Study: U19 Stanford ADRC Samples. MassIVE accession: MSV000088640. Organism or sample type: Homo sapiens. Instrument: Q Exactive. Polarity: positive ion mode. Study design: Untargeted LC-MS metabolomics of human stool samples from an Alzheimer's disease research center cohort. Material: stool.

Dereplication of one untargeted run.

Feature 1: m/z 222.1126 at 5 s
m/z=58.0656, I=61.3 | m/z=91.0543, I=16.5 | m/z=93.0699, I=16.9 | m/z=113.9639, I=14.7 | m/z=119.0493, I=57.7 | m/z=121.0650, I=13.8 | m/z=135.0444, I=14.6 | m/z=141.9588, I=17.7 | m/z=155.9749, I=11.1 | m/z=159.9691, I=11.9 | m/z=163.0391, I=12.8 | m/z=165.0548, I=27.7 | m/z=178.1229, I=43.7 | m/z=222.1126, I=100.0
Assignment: The ion is C12H16NO3+. Estimated probability 1.00.
Peak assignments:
m/z 222.1126 C12H16NO3+ (precursor)
m/z 178.1229 C11H16NO+ (CO2 lost)
m/z 165.0548 C9H9O3+ (C3H7N lost)
m/z 163.0391 C9H7O3+ (C3H9N lost)
m/z 135.0444 C8H7O2+ (C4H9NO lost)
m/z 121.0650 C8H9O+
m/z 119.0493 C8H7O+
m/z 93.0699 C7H9+
m/z 91.0543 C7H7+
m/z 58.0656 C3H8N+

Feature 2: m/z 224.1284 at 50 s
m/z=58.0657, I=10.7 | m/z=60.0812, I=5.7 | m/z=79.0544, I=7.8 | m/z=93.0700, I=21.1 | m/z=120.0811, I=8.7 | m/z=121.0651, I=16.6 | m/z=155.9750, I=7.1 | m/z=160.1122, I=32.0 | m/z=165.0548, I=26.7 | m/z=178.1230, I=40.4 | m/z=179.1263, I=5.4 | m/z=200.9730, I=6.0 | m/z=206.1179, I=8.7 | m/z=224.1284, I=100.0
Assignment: The ion is C12H18NO3+. Estimated probability 1.00.
Peak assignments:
m/z 224.1284 C12H18NO3+ (precursor)
m/z 206.1179 C12H16NO2+ (H2O lost)
m/z 178.1230 C11H16NO+ (CH2O2 lost)
m/z 165.0548 C9H9O3+ (C3H9N lost)
m/z 160.1122 C11H14N+ (CH2O2 + H2O lost)
m/z 121.0651 C8H9O+
m/z 120.0811 C8H10N+
m/z 93.0700 C7H9+
m/z 79.0544 C6H7+
m/z 60.0812 C3H10N+
m/z 58.0657 C3H8N+

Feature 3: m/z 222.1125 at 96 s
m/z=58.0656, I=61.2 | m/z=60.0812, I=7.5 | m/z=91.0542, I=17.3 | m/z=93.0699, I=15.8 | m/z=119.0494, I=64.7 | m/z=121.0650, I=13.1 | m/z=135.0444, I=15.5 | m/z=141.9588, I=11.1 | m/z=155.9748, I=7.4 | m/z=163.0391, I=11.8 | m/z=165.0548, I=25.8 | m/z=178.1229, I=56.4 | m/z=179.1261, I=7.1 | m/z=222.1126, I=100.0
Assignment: The ion is C12H16NO3+. Estimated probability 1.00.
Peak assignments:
m/z 222.1126 C12H16NO3+ (precursor)
m/z 178.1229 C11H16NO+ (CO2 lost)
m/z 165.0548 C9H9O3+ (C3H7N lost)
m/z 163.0391 C9H7O3+ (C3H9N lost)
m/z 135.0444 C8H7O2+ (C4H9NO lost)
m/z 121.0650 C8H9O+
m/z 119.0494 C8H7O+
m/z 93.0699 C7H9+
m/z 91.0542 C7H7+
m/z 60.0812 C3H10N+
m/z 58.0656 C3H8N+

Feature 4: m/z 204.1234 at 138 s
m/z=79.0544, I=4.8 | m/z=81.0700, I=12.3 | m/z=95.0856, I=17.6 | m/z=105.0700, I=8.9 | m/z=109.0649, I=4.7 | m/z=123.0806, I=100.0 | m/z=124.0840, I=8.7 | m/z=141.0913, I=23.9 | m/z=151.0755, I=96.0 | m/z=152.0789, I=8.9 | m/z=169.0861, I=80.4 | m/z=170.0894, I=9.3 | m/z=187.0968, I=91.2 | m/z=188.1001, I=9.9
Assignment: The ion is C9H18NO4+. Estimated probability 1.00.
Peak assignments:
m/z 187.0968 C9H15O4+ (NH3 lost)
m/z 169.0861 C9H13O3+ (H2O + NH3 lost)
m/z 151.0755 C9H11O2+ (2 H2O + NH3 lost)
m/z 141.0913 C8H13O2+ (CH5NO2 lost)
m/z 123.0806 C8H11O+ (CH7NO3 lost)
m/z 109.0649 C7H9O+ (C2H9NO3 lost)
m/z 105.0700 C8H9+ (CH9NO4 lost)
m/z 95.0856 C7H11+
m/z 81.0700 C6H9+
m/z 79.0544 C6H7+

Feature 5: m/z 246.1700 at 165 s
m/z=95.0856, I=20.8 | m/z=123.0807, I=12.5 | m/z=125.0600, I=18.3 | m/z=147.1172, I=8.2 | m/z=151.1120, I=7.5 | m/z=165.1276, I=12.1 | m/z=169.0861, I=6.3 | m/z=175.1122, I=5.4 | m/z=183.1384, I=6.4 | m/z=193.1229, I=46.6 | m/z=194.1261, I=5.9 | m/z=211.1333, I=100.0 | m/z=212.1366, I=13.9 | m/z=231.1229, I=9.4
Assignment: Likely formula C12H20O4 ([M+NH4]+, ion C12H24NO4+). Estimated probability 0.96.
Peak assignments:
m/z 211.1333 C12H19O3+ (H2O + NH3 lost)
m/z 193.1229 C12H17O2+ (2 H2O + NH3 lost)
m/z 183.1384 C11H19O2+ (CH5NO2 lost)
m/z 175.1122 C12H15O+ (H9NO3 lost)
m/z 169.0861 C9H13O3+ (C3H11NO lost)
m/z 165.1276 C11H17O+ (CH7NO3 lost)
m/z 151.1120 C10H15O+ (C2H9NO3 lost)
m/z 147.1172 C11H15+ (CH9NO4 lost)
m/z 125.0600 C7H9O2+
m/z 123.0807 C8H11O+
m/z 95.0856 C7H11+

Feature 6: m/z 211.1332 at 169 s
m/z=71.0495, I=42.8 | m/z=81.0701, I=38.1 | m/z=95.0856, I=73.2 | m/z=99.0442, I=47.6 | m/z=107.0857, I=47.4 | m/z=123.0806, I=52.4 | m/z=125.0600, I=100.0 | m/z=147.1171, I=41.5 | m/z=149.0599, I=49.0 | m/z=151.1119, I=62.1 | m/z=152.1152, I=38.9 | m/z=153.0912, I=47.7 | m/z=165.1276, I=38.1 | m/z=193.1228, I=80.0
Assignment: The ion is C12H19O3+. Estimated probability 1.00.
Peak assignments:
m/z 193.1228 C12H17O2+ (H2O lost)
m/z 165.1276 C11H17O+ (CH2O2 lost)
m/z 153.0912 C9H13O2+ (C3H6O lost)
m/z 151.1119 C10H15O+ (C2H4O2 lost)
m/z 149.0599 C9H9O2+ (C3H10O lost)
m/z 147.1171 C11H15+ (CH2O2 + H2O lost)
m/z 125.0600 C7H9O2+ (C5H10O lost)
m/z 123.0806 C8H11O+ (C4H8O2 lost)
m/z 107.0857 C8H11+
m/z 99.0442 C5H7O2+
m/z 95.0856 C7H11+
m/z 81.0701 C6H9+
m/z 71.0495 C4H7O+

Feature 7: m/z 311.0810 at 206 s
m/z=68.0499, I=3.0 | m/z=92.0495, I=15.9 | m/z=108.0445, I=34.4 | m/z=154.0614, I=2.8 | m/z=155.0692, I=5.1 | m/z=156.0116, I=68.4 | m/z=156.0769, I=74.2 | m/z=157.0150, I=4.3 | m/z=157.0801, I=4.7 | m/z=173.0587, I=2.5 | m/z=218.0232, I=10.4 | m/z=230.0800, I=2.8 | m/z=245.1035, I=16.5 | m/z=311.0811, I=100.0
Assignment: Sulfadimethoxine, C12H14N4O4S, [M+H]+, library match (level 2). SMILES c1(NS(=O)(=O)c2ccc(N)cc2)cc(OC)nc(OC)n1 Could also be Sulfadoxine (COc1ncnc(NS(=O)(=O)c2ccc(N)cc2)c1OC).
Peak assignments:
m/z 311.0811 C12H15N4O4S+ (precursor)
m/z 245.1035 C12H13N4O2+ (H2O2S lost)
m/z 218.0232 C6H8N3O4S+ (C6H7N lost)
m/z 156.0769 C6H10N3O2+
m/z 156.0116 C6H6NO2S+
m/z 154.0614 C6H8N3O2+
m/z 108.0445 C6H6NO+
m/z 92.0495 C6H6N+

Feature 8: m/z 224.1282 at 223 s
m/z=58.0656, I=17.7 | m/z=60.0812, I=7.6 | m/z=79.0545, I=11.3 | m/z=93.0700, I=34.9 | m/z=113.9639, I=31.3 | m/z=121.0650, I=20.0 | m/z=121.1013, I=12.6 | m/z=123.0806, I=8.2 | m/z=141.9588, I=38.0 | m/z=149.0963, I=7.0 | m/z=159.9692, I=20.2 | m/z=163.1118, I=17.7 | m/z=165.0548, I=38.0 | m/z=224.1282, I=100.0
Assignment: The ion is C12H18NO3+. Estimated probability 0.98.
Peak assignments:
m/z 224.1282 C12H18NO3+ (precursor)
m/z 165.0548 C9H9O3+ (C3H9N lost)
m/z 163.1118 C11H15O+ (CH3NO2 lost)
m/z 149.0963 C10H13O+ (C2H5NO2 lost)
m/z 123.0806 C8H11O+
m/z 121.1013 C9H13+
m/z 121.0650 C8H9O+
m/z 93.0700 C7H9+
m/z 79.0545 C6H7+
m/z 60.0812 C3H10N+
m/z 58.0656 C3H8N+

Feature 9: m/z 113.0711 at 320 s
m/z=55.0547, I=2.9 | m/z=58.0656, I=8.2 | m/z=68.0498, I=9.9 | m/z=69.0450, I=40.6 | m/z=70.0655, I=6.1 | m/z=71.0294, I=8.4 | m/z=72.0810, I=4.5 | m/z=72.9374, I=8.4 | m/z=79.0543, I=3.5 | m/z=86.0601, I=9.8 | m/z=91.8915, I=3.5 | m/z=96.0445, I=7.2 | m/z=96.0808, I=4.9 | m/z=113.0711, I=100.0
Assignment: Likely formula C5H8N2O ([M+H]+, ion C5H9N2O+). Estimated probability 0.92.
Peak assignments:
m/z 113.0711 C5H9N2O+ (precursor)
m/z 96.0445 C5H6NO+ (NH3 lost)
m/z 86.0601 C4H8NO+ (HCN lost)
m/z 70.0655 C4H8N+ (HNCO lost)
m/z 69.0450 C3H5N2+ (C2H4O lost)
m/z 68.0498 C4H6N+ (CH3NO lost)
m/z 58.0656 C3H8N+ (C2HNO lost)
m/z 55.0547 C4H7+ (CH2N2O lost)
Ranked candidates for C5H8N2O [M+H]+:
morpholine-4-carbonitrile, N#CN1CCOCC1 (0.46)
OCCn1ccnc1 (0.08)
2,3,7,7a-tetrahydroimidazo[5,1-b][1,3]oxazole, C1=NCC2OCCN12 (0.03)
other (0.43)

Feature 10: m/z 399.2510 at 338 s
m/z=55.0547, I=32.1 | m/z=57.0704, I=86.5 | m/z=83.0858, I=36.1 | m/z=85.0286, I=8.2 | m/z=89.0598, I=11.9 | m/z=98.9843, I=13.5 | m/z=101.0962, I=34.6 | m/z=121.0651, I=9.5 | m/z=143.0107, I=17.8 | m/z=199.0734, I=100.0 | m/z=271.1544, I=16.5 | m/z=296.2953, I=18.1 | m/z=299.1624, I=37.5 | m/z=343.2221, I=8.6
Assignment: C18H39O7P, seen as [M+H]+; assigned to Tri(butoxyethyl)phosphate, CCCCOCCOP(=O)(OCCOCCCC)OCCOCCCC. Likely class: Organic phosphoric acids and derivatives. Estimated probability 0.93.
Peak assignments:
m/z 299.1624 C12H28O6P+ (piece *OP(=O)(OCCOCCCC)OCCOCCCC)
m/z 199.0734 C6H16O5P+
m/z 143.0107 C2H8O5P+
m/z 121.0651 C8H9O+
m/z 101.0962 C6H13O+ (piece *CCOCCCC)
m/z 98.9843 H4O4P+
m/z 89.0598 C4H9O2+
m/z 85.0286 C4H5O2+
m/z 83.0858 C6H11+
m/z 57.0704 C4H9+ (piece *CCCC)
m/z 55.0547 C4H7+
Ranked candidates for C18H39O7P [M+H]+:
Tri(butoxyethyl)phosphate, CCCCOCCOP(=O)(OCCOCCCC)OCCOCCCC (0.93)
other (0.07)

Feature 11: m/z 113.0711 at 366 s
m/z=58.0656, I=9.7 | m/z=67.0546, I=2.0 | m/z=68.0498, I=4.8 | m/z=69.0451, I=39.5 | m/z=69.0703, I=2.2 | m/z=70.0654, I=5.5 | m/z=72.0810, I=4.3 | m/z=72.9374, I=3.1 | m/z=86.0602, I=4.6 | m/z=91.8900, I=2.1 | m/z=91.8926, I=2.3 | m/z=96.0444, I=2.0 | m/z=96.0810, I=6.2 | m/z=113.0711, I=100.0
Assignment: Likely formula C5H8N2O ([M+H]+, ion C5H9N2O+). Estimated probability 0.94.
Peak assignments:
m/z 113.0711 C5H9N2O+ (precursor)
m/z 96.0444 C5H6NO+ (NH3 lost)
m/z 86.0602 C4H8NO+ (HCN lost)
m/z 70.0654 C4H8N+ (HNCO lost)
m/z 69.0451 C3H5N2+ (C2H4O lost)
m/z 68.0498 C4H6N+ (CH3NO lost)
m/z 58.0656 C3H8N+ (C2HNO lost)
Ranked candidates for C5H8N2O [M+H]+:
morpholine-4-carbonitrile, N#CN1CCOCC1 (0.46)
OCCn1ccnc1 (0.08)
2,3,7,7a-tetrahydroimidazo[5,1-b][1,3]oxazole, C1=NCC2OCCN12 (0.03)
other (0.43)

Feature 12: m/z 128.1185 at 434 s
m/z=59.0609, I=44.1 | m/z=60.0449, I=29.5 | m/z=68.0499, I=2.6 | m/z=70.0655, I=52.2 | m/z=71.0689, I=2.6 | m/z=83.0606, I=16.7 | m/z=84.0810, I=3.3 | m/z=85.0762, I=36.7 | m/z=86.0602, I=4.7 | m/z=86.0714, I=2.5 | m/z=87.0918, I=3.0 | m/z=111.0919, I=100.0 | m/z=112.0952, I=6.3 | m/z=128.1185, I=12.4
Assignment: The ion is C6H14N3+. Estimated probability 1.00.
Peak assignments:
m/z 128.1185 C6H14N3+ (precursor)
m/z 111.0919 C6H11N2+ (NH3 lost)
m/z 85.0762 C4H9N2+ (C2H5N lost)
m/z 83.0606 C4H7N2+ (C2H7N lost)
m/z 70.0655 C4H8N+ (C2H6N2 lost)
m/z 59.0609 C2H7N2+ (C4H7N lost)
Ranked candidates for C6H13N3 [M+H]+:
2-(2-methyl-4,5-dihydroimidazol-1-yl)ethanamine, CC1=NCCN1CCN (0.10)
other (0.90)

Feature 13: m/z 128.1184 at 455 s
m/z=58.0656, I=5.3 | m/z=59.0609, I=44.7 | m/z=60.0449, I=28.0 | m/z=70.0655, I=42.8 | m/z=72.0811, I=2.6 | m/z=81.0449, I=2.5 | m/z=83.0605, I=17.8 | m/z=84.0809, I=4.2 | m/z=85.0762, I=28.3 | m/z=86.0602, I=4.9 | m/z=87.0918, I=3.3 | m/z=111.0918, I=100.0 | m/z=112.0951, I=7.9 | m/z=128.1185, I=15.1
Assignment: The ion is C6H14N3+. Estimated probability 1.00.
Peak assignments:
m/z 128.1185 C6H14N3+ (precursor)
m/z 111.0918 C6H11N2+ (NH3 lost)
m/z 85.0762 C4H9N2+ (C2H5N lost)
m/z 84.0809 C5H10N+ (CH4N2 lost)
m/z 83.0605 C4H7N2+ (C2H7N lost)
m/z 70.0655 C4H8N+ (C2H6N2 lost)
m/z 59.0609 C2H7N2+ (C4H7N lost)
m/z 58.0656 C3H8N+ (C3H6N2 lost)
Ranked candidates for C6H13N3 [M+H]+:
2-(2-methyl-4,5-dihydroimidazol-1-yl)ethanamine, CC1=NCCN1CCN (0.10)
other (0.90)

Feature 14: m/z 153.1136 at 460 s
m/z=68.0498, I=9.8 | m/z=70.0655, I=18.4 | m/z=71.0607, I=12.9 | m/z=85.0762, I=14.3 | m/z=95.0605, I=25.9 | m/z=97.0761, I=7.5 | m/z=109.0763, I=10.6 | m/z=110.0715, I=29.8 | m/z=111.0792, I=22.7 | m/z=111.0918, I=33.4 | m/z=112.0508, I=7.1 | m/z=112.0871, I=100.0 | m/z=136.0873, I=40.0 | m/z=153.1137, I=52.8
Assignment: The ion is C7H13N4+. Estimated probability 1.00.
Peak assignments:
m/z 153.1137 C7H13N4+ (precursor)
m/z 136.0873 C7H10N3+ (NH3 lost)
m/z 112.0871 C5H10N3+ (C2H3N lost)
m/z 111.0918 C6H11N2+ (CH2N2 lost)
m/z 110.0715 C5H8N3+ (C2H5N lost)
m/z 109.0763 C6H9N2+ (CH4N2 lost)
m/z 97.0761 C5H9N2+ (C2H4N2 lost)
m/z 95.0605 C5H7N2+ (C2H6N2 lost)
m/z 85.0762 C4H9N2+ (C3H4N2 lost)
m/z 71.0607 C3H7N2+ (C4H6N2 lost)
m/z 70.0655 C4H8N+ (C3H5N3 lost)
m/z 68.0498 C4H6N+ (C3H7N3 lost)

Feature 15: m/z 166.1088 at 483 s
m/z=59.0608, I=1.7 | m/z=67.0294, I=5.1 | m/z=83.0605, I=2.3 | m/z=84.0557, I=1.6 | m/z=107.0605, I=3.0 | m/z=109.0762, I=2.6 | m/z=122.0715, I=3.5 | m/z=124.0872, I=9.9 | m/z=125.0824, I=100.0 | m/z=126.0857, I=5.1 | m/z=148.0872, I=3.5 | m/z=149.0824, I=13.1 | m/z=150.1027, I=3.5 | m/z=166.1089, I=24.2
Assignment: The ion is C7H12N5+. Estimated probability 1.00.
Peak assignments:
m/z 166.1089 C7H12N5+ (precursor)
m/z 149.0824 C7H9N4+ (NH3 lost)
m/z 125.0824 C5H9N4+ (C2H3N lost)
m/z 124.0872 C6H10N3+ (CH2N2 lost)
m/z 67.0294 C3H3N2+ (C4H9N3 lost)

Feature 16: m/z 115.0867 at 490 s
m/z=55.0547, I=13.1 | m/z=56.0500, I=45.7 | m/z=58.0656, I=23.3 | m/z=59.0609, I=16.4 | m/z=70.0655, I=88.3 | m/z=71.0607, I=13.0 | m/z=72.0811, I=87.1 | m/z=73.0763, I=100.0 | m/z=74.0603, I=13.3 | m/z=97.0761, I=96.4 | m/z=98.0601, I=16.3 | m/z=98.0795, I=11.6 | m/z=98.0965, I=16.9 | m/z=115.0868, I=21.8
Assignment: Likely formula C5H10N2O ([M+H]+, ion C5H11N2O+). Estimated probability 0.90.
Peak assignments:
m/z 115.0868 C5H11N2O+ (precursor)
m/z 98.0601 C5H8NO+ (NH3 lost)
m/z 97.0761 C5H9N2+ (H2O lost)
m/z 74.0603 C3H8NO+ (C2H3N lost)
m/z 73.0763 C3H9N2+ (C2H2O lost)
m/z 72.0811 C4H10N+ (HNCO lost)
m/z 71.0607 C3H7N2+ (C2H4O lost)
m/z 70.0655 C4H8N+ (CH3NO lost)
m/z 59.0609 C2H7N2+ (C3H4O lost)
m/z 58.0656 C3H8N+ (C2H3NO lost)
m/z 56.0500 C3H6N+ (C2H5NO lost)
m/z 55.0547 C4H7+ (CH4N2O lost)

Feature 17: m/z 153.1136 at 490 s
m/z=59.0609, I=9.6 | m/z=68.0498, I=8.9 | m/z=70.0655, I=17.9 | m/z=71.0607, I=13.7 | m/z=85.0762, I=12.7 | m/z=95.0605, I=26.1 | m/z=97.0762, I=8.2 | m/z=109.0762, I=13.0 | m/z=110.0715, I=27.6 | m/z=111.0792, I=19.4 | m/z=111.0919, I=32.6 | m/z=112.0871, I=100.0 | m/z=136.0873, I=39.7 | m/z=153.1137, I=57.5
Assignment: The ion is C7H13N4+. Estimated probability 1.00.
Peak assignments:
m/z 153.1137 C7H13N4+ (precursor)
m/z 136.0873 C7H10N3+ (NH3 lost)
m/z 112.0871 C5H10N3+ (C2H3N lost)
m/z 111.0919 C6H11N2+ (CH2N2 lost)
m/z 110.0715 C5H8N3+ (C2H5N lost)
m/z 109.0762 C6H9N2+ (CH4N2 lost)
m/z 97.0762 C5H9N2+ (C2H4N2 lost)
m/z 95.0605 C5H7N2+ (C2H6N2 lost)
m/z 85.0762 C4H9N2+ (C3H4N2 lost)
m/z 71.0607 C3H7N2+ (C4H6N2 lost)
m/z 70.0655 C4H8N+ (C3H5N3 lost)
m/z 68.0498 C4H6N+ (C3H7N3 lost)
m/z 59.0609 C2H7N2+ (C5H6N2 lost)
